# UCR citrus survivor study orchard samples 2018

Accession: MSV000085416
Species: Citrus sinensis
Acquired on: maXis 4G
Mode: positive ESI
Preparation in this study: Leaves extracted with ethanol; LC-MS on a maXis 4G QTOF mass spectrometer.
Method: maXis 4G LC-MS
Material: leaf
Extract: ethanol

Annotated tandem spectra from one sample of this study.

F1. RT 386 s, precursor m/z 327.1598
183.079 5 C13H11O+
227.071 5 C14H11O3+
239.071 21 C15H11O3+
241.051 6 C14H9O4+
241.085 5 C15H13O3+
245.080 9 C14H13O4+
253.086 6 C16H13O3+
255.065 6 C15H11O4+
259.097 10 C15H15O4+
271.099 21
272.102 6
285.112 13 C17H17O4+
297.115 16
327.160 100 C20H23O4+ precursor
Interpretation: C20H23O4+; most likely C20H22O4 as [M+H]+. No structure assigned.
Candidates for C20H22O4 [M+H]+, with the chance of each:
  Dentatin, C=CC(C)(C)c1c2c(c(OC)c3ccc(=O)oc13)C=CC(C)(C)O2 (0.29)
  C=CC(C)(C)c1c(OC)c2c(c3ccc(=O)oc13)OC(C)(C)C=C2 (0.17)
  other (0.54)

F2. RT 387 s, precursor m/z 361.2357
81.031 5 C3H6NaO+
105.070 4 C8H9+
119.086 3 C9H11+
125.057 6 C5H10NaO2+
135.117 1
161.133 4 C12H17+
201.127 3
257.084 2
259.097 3
259.167 38 C15H24NaO2+
260.172 6
275.095 2
359.223 7
361.236 100 C20H34NaO4+ precursor
Interpretation: C20H34NaO4+; most likely C20H34O4 as [M+Na]+. No structure assigned. Class: Prenol lipids.

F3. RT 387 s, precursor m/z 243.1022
131.049 21 C9H7O+
155.086 5 C12H11+
159.043 7
173.061 6
175.040 4
185.061 5
187.039 9 C11H7O3+
189.055 53 C11H9O3+
197.061 5
201.053 9
211.076 6 C14H11O2+
213.056 5
227.071 15 C14H11O3+
243.103 100 C15H15O3+ precursor
Interpretation: Ion formula C15H15O3+; adduct and structure open. Class: Coumarins and derivatives.

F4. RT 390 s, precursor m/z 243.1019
131.049 30 C9H7O+
159.043 9 C10H7O2+
173.059 6 C11H9O2+
175.037 10
187.036 7
189.055 77 C11H9O3+
190.057 6
199.074 6 C13H11O2+
201.053 6
203.072 4
211.075 5 C14H11O2+
213.054 11 C13H9O3+
227.070 19 C14H11O3+
243.102 100 C15H15O3+ precursor
Interpretation: Ion formula C15H15O3+; adduct and structure open. Class: Coumarins and derivatives.

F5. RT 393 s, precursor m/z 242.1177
105.034 91 C7H5O+
106.038 12
121.065 100 C8H9O+
131.049 38 C9H7O+
159.044 14 C10H7O2+
173.060 14 C11H9O2+
177.054 12
187.040 18
189.056 72
201.054 14
220.064 20
227.073 14
229.071 13
242.119 86 C15H16NO2+ precursor
Interpretation: Ion formula C15H16NO2+; adduct and structure open.

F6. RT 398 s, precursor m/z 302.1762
107.049 4
123.118 4
133.029 4
134.036 4
135.044 22 C8H7O2+
175.076 5
178.051 100 C9H8NO3+
179.054 12
192.066 11 C10H10NO3+
206.083 5
220.098 8
246.115 6
257.154 4
302.177 30 C18H24NO3+ precursor
Interpretation: C18H24NO3+; most likely C18H23NO3 as [M+H]+. No structure assigned. Class: Prenol lipids.

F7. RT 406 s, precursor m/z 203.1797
81.070 12 C6H9+
93.070 3 C7H9+
95.085 18 C7H11+
105.069 9 C8H9+
107.085 13 C8H11+
109.101 9 C8H13+
119.086 17 C9H11+
121.101 7 C9H13+
123.117 8 C9H15+
133.101 14 C10H13+
134.107 3
147.117 27 C11H15+
161.133 12 C12H17+
203.180 100 C15H23+ precursor
Interpretation: Ion formula C15H23+; adduct and structure open.

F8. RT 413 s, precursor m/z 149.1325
77.039 2 C6H5+
79.054 4 C6H7+
81.071 1
91.054 2 C7H7+
92.057 1
93.070 22 C7H9+
95.085 2 C7H11+
105.069 2
107.085 29 C8H11+
109.095 1
121.066 2
121.101 16 C9H13+
122.100 2
149.132 100 C11H17+ precursor
Interpretation: Ion formula C11H17+; adduct and structure open.

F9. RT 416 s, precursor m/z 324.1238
239.072 5
241.050 3 C14H9O4+
266.081 5 C16H12NO3+
268.061 5 C15H10NO4+
271.094 5
281.079 11
282.080 3
285.108 3
291.090 2
294.076 33 C17H12NO4+
295.078 6
297.112 6 C18H17O4+
309.100 5 C18H15NO4+•
324.124 100 C19H18NO4+ precursor
Interpretation: Ion formula C19H18NO4+; adduct and structure open.

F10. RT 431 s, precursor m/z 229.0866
131.049 3 C9H7O+
147.044 2 C9H7O2+
155.086 2 C12H11+
159.044 4 C10H7O2+
173.060 1 C11H9O2+
175.039 11 C10H7O3+
176.042 1
187.040 5
187.075 1 C12H11O2+
201.055 2 C12H9O3+
211.076 2 C14H11O2+
213.055 6 C13H9O3+
214.062 5 C13H10O3+•
229.087 100 C14H13O3+ precursor
Interpretation: C14H13O3+; most likely C14H12O3 as [M+H]+. No structure assigned. Class: Coumarins and derivatives.
Candidates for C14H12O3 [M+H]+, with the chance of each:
  Seselin, CC1(C)C=Cc2c(ccc3ccc(=O)oc23)O1 (0.19)
  Xanthyletin, CC1(C)C=Cc2cc3ccc(=O)oc3cc2O1 (0.11)
  other (0.70)

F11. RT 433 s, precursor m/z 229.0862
131.049 3 C9H7O+
147.044 2 C9H7O2+
155.087 2
159.044 4 C10H7O2+
175.039 12 C10H7O3+
176.044 2
185.061 2
187.039 6 C11H7O3+
187.075 2 C12H11O2+
201.056 3
211.076 2 C14H11O2+
213.055 6 C13H9O3+
214.062 6 C13H10O3+•
229.087 100 C14H13O3+ precursor
Interpretation: Ion formula C14H13O3+; adduct and structure open. Class: Coumarins and derivatives.

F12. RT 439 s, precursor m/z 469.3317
133.100 38 C10H13+
145.103 23
147.116 41 C11H15+
159.117 27 C12H15+
175.037 25
187.150 36
189.054 63 C11H9O3+
201.165 47
229.087 31
381.281 41
433.309 44 C30H41O2+
451.322 100 C30H43O3+
452.326 31
469.331 72 C30H45O4+ precursor
Interpretation: Ion formula C30H45O4+; adduct and structure open.

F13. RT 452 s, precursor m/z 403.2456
81.032 2
105.069 1 C8H9+
119.086 1 C9H11+
125.058 1 C5H10NaO2+
133.100 2
145.101 2 C11H13+
159.116 2 C12H15+
161.133 6 C12H17+
201.165 2
241.158 1
301.177 1 C17H26NaO3+
343.224 17 C20H32NaO3+
344.228 4
403.246 100 C22H36NaO5+ precursor
Interpretation: C22H36NaO5+; most likely C22H36O5 as [M+Na]+. No structure assigned. Class: Prenol lipids.

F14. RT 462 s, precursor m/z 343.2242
81.031 17 C3H6NaO+
81.070 6 C6H9+
123.042 100 C5H8NaO2+
124.044 5
133.102 4
141.053 6 C5H10NaO3+
161.133 4
163.147 5
203.177 4
243.172 58 C15H24NaO+
244.176 8
261.185 6 C17H25O2+
341.210 7
343.224 49 C20H32NaO3+ precursor
Interpretation: C20H32NaO3+; most likely C20H32O3 as [M+Na]+. No structure assigned. Class: Prenol lipids.

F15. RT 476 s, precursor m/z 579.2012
239.072 2
251.069 7 C14H12NaO3+
267.065 3 C16H11O4+
268.072 5
286.083 2
319.096 4 C20H15O4+
334.119 13 C21H18O4+•
335.127 60
336.129 14
337.132 2
349.142 3
510.132 2
511.144 2
579.202 100 C33H32NaO8+ precursor
Interpretation: C33H32NaO8+; most likely C33H32O8 as [M+Na]+. No structure assigned.
Candidates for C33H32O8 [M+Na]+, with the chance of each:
  C=CC(C)(C)c1c2c(c(OC3c4c(ccc5ccc(=O)oc45)OC(C)(C)C3O)c3ccc(=O)oc13)C=CC(C)(C)O2 (0.09)
  C=CC(C)(C)c1c2c(cc3ccc(=O)oc13)C(OC1c3c(ccc4ccc(=O)oc34)OC(C)(C)C1O)=CC(C)(C)O2 (0.03)
  other (0.88)

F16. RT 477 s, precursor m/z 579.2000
229.086 2
251.067 6 C14H12NaO3+
267.064 5 C14H12NaO4+
268.072 6 C16H12O4+•
319.095 3
334.118 10 C19H19NaO4+•
335.127 55
336.130 13
349.142 7
350.145 2
495.107 1
510.130 4
511.139 2
579.201 100 C33H32NaO8+ precursor
Interpretation: C33H32NaO8+; most likely C33H32O8 as [M+Na]+. No structure assigned.
Candidates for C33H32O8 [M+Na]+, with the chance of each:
  C=CC(C)(C)c1c2c(c(OC3c4c(ccc5ccc(=O)oc45)OC(C)(C)C3O)c3ccc(=O)oc13)C=CC(C)(C)O2 (0.09)
  C=CC(C)(C)c1c2c(cc3ccc(=O)oc13)C(OC1c3c(ccc4ccc(=O)oc34)OC(C)(C)C1O)=CC(C)(C)O2 (0.03)
  other (0.88)

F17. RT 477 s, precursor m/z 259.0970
173.060 3 C11H9O2+
189.055 5 C11H9O3+
201.054 7 C12H9O3+
203.034 2 C11H7O4+
205.049 6 C11H9O4+
213.055 3 C13H9O3+
217.049 5 C12H9O4+
227.071 12 C14H11O3+
228.076 2
229.050 33 C13H9O4+
230.053 5
243.066 2 C14H11O4+
244.074 4 C14H12O4+•
259.098 100 C15H15O4+ precursor
Interpretation: Ion formula C15H15O4+; adduct and structure open. Class: Coumarins and derivatives.

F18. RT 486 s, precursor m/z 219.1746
79.055 1
83.049 79 C5H7O+
84.053 3
93.070 3
95.086 2
119.085 4 C9H11+
121.101 17 C9H13+
133.102 2
147.116 2
149.133 2
163.150 3
201.167 2
203.180 5
219.175 100 C15H23O+ precursor
Interpretation: Ion formula C15H23O+; adduct and structure open.

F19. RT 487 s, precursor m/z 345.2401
81.032 42 C3H6NaO+
95.084 14
119.085 18 C9H11+
125.057 55 C5H10NaO2+
143.026 8
147.117 8 C11H15+
203.178 10
241.156 9 C15H22NaO+
243.172 100 C15H24NaO+
244.174 16
277.067 7
315.100 12
343.225 56
345.238 100 C20H34NaO3+ precursor
Interpretation: Ion formula C20H34NaO3+; adduct and structure open.
Candidates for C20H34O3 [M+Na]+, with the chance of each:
  CC(C)CC(=O)OC1CC(C)(C)C2CCC3(C)CC12CCC3O (0.06)
  CC(C)CC(=O)OC1CC2(C)OC(C)(C)C1CC1C(C)CCC12 (0.06)
  CC1=CCC2(C)CCC(O)(C(C)C)C2C(OC(=O)CC(C)C)C1 (0.04)
  other (0.84)

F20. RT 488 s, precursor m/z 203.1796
81.070 10 C6H9+
95.086 17 C7H11+
105.072 12
107.086 9 C8H11+
109.101 18 C8H13+
119.085 20 C9H11+
121.101 14 C9H13+
123.114 10
133.103 10
135.117 6 C10H15+
147.117 26 C11H15+
149.132 10 C11H17+
161.131 7
203.180 100 C15H23+ precursor
Interpretation: Ion formula C15H23+; adduct and structure open.

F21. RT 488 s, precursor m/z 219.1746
83.049 100 C5H7O+
84.053 8
93.070 15 C7H9+
95.084 10
121.101 87 C9H13+
123.116 9
135.117 8 C10H15+
147.115 11
161.133 9 C12H17+
163.148 17 C12H19+
175.148 8 C13H19+
201.164 11 C15H21+
203.180 52
219.175 95 C15H23O+ precursor
Interpretation: Ion formula C15H23O+; adduct and structure open. Class: Prenol lipids.
Candidates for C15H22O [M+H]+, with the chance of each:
  Curlone, C=C1C=CC(C(C)CC(=O)C=C(C)C)CC1 (0.16)
  other (0.84)

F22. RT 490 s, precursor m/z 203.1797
81.070 9 C6H9+
93.071 6
95.086 15 C7H11+
105.070 10 C8H9+
107.085 9 C8H11+
109.101 14 C8H13+
119.086 19 C9H11+
121.101 10 C9H13+
133.100 11
147.117 27 C11H15+
149.133 4
161.133 11 C12H17+
175.150 5
203.180 100 C15H23+ precursor
Interpretation: Ion formula C15H23+; adduct and structure open.

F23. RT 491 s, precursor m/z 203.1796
81.069 7 C6H9+
93.069 5 C7H9+
95.085 17 C7H11+
105.069 5 C8H9+
107.085 7 C8H11+
109.101 10 C8H13+
119.085 10 C9H11+
121.102 9 C9H13+
123.116 7
133.100 11 C10H13+
147.116 21 C11H15+
148.120 4
161.133 11 C12H17+
203.180 100 C15H23+ precursor
Interpretation: Ion formula C15H23+; adduct and structure open.

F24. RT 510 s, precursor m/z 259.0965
189.054 3 C11H9O3+
199.075 1 C13H11O2+
201.054 4 C12H9O3+
203.033 1 C11H7O4+
205.050 4 C11H9O4+
213.055 2 C13H9O3+
217.049 3 C12H9O4+
226.064 1
227.070 7 C14H11O3+
229.049 20 C13H9O4+
230.052 2
243.066 2
244.074 3 C14H12O4+•
259.097 100 C15H15O4+ precursor
Interpretation: Ion formula C15H15O4+; adduct and structure open. Class: Coumarins and derivatives.

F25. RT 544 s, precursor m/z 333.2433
79.054 7 C6H7+
81.070 35 C6H9+
83.086 6 C6H11+
93.070 5 C7H9+
95.086 40 C7H11+
109.101 28 C8H13+
110.106 6
123.117 23 C9H15+
135.118 11 C10H15+
137.133 13
239.238 11
313.276 13
315.234 10
333.244 100 C21H33O3+ precursor
Interpretation: Ion formula C21H33O3+; adduct and structure open.

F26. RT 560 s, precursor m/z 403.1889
243.101 2
291.065 1
319.096 4
320.096 1
334.118 64 C19H19NaO4+•
335.126 100 C19H20NaO4+
336.127 16
337.136 2
353.138 2
366.110 1
401.263 1
403.189 79 C24H28NaO4+ precursor
Interpretation: C24H28NaO4+; most likely C24H28O4 as [M+Na]+. No structure assigned.
Candidates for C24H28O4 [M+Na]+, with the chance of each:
  Ponfolin, C=CC(C)(C)Oc1c2c(c(C(C)(C)C=C)c3oc(=O)ccc13)OC(C)(C)C=C2 (0.26)
  Clausarin, C=CC(C)(C)c1cc2c(O)c3c(c(C(C)(C)C=C)c2oc1=O)OC(C)(C)C=C3 (0.04)
  other (0.70)

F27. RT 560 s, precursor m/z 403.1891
319.093 4 C18H16NaO4+
320.097 1
334.119 77 C19H19NaO4+•
335.126 100 C19H20NaO4+
336.129 18
337.130 2
352.124 1
353.136 1
366.107 2
376.157 1
401.261 2
403.190 87 C24H28NaO4+ precursor
Interpretation: C24H28NaO4+; most likely C24H28O4 as [M+Na]+. No structure assigned.
Candidates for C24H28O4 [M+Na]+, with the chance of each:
  Ponfolin, C=CC(C)(C)Oc1c2c(c(C(C)(C)C=C)c3oc(=O)ccc13)OC(C)(C)C=C2 (0.26)
  Clausarin, C=CC(C)(C)c1cc2c(O)c3c(c(C(C)(C)C=C)c2oc1=O)OC(C)(C)C=C3 (0.04)
  other (0.70)

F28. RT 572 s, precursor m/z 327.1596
183.081 7 C13H11O+
203.034 5 C11H7O4+
211.075 8 C14H11O2+
217.050 6 C12H9O4+
227.073 5
239.071 34 C15H11O3+
241.049 11 C14H9O4+
253.085 8 C16H13O3+
255.066 10 C15H11O4+
259.099 7
271.097 27 C16H15O4+
285.112 21 C17H17O4+
297.113 23 C18H17O4+
327.160 100 C20H23O4+ precursor
Interpretation: C20H23O4+; most likely C20H22O4 as [M+H]+. No structure assigned.
Candidates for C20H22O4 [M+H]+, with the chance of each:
  Dentatin, C=CC(C)(C)c1c2c(c(OC)c3ccc(=O)oc13)C=CC(C)(C)O2 (0.29)
  C=CC(C)(C)c1c(OC)c2c(c3ccc(=O)oc13)OC(C)(C)C=C2 (0.17)
  other (0.54)

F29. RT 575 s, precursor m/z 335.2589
81.070 26 C6H9+
83.086 18 C6H11+
95.086 39 C7H11+
97.102 20 C7H13+
109.101 29 C8H13+
123.116 16 C9H15+
127.039 16 C6H7O3+
271.243 18 C20H31+
289.254 30
291.263 14
299.237 18 C21H31O+
317.249 100 C21H33O2+
318.249 14
335.259 82 C21H35O3+ precursor
Interpretation: Ion formula C21H35O3+; adduct and structure open.

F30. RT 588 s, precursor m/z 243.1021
131.049 23 C9H7O+
141.068 4
155.081 4
159.044 7 C10H7O2+
173.062 10
185.060 4 C12H9O2+
187.040 14 C11H7O3+
187.074 5
189.055 96 C11H9O3+
190.057 8
201.057 20
203.068 7
213.054 9 C13H9O3+
243.102 100 C15H15O3+ precursor
Interpretation: Ion formula C15H15O3+; adduct and structure open. Class: Coumarins and derivatives.

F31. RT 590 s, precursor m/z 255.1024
131.050 19 C9H7O+
175.041 18
177.056 7
181.088 4
185.093 3
189.055 47 C11H9O3+
190.057 4
199.039 25 C12H7O3+
201.056 6
213.055 12 C13H9O3+
225.057 6
229.052 5
240.079 11 C15H12O3+•
255.102 100 C16H15O3+ precursor
Interpretation: Ion formula C16H15O3+; adduct and structure open. Class: Coumarins and derivatives.

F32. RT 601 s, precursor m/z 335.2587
81.069 56 C6H9+
95.086 52 C7H11+
107.086 19 C8H11+
109.100 33 C8H13+
121.099 22
123.116 55 C9H15+
127.038 39 C6H7O3+
133.101 35 C10H13+
137.131 26
149.132 27 C11H17+
261.223 18
271.245 22
317.247 100 C21H33O2+
335.260 99 C21H35O3+ precursor
Interpretation: Ion formula C21H35O3+; adduct and structure open.

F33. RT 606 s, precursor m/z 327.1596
211.076 3 C14H11O2+
213.055 2 C13H9O3+
227.069 2
239.071 13 C15H11O3+
240.075 3
241.049 8 C14H9O4+
253.087 4 C16H13O3+
255.065 5 C15H11O4+
259.096 5 C15H15O4+
271.097 17 C16H15O4+
272.097 2
285.112 10 C17H17O4+
297.113 11
327.160 100 C20H23O4+ precursor
Interpretation: C20H23O4+; most likely C20H22O4 as [M+H]+. No structure assigned.
Candidates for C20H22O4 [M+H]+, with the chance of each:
  Dentatin, C=CC(C)(C)c1c2c(c(OC)c3ccc(=O)oc13)C=CC(C)(C)O2 (0.29)
  C=CC(C)(C)c1c(OC)c2c(c3ccc(=O)oc13)OC(C)(C)C=C2 (0.17)
  other (0.54)
